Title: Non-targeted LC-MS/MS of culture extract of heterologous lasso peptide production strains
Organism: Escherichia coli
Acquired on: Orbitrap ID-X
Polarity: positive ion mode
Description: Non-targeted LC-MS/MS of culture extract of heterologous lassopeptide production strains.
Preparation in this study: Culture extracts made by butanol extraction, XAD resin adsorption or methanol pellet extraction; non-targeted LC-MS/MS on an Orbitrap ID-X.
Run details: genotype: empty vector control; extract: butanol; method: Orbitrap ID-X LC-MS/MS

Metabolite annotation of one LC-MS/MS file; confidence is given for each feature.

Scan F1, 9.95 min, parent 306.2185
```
120.056[100.0] (C6H6N3+)
306.222[14.7]
71.086[12.7] (C5H11+)
75.045[8.1] (C3H7O2+)
110.060[7.3] (C6H8NO+)
241.113[5.4]
244.304[5.1]
265.170[4.8]
213.236[4.8]
106.065[4.7] (C7H8N+)
124.078[4.6]
```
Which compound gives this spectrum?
Ion C17H28N3O2+, likely [M+H]+ of C17H27N3O2; structure open. Likely class: Benzotriazoles.
Structure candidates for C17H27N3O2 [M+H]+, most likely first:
CCCCC(CC)COCC(O)Cn1nnc2ccccc21 (in silico): 15%
other: 85%

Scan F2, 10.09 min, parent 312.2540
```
86.060[100.0] (C4H8NO+)
60.081[78.1] (C3H10N+)
73.065[71.0] (C4H9O+)
168.102[69.0] (C9H14NO2+)
81.070[40.7] (C6H9+)
153.128[36.6] (C10H17O+)
58.065[28.2] (C3H8N+)
210.186[27.6] (C13H24NO+)
138.128[27.1] (C9H16N+)
111.080[26.9] (C7H11O+)
69.070[24.4] (C5H9+)
238.181[18.0] (C14H24NO2+ (loss of C4H10O))
73.028[16.3] (C3H5O2+)
184.134[15.8] (C10H18NO2+)
166.123[13.1] (C10H16NO+)
97.065[11.7] (C6H9O+)
71.085[11.2] (C5H11+)
95.085[10.9] (C7H11+)
```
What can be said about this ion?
Ion formula C18H34NO3+; adduct and structure open.

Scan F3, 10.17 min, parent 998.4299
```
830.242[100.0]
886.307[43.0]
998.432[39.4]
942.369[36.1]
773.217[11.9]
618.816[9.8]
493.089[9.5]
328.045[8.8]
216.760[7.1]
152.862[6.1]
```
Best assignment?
Unassigned.
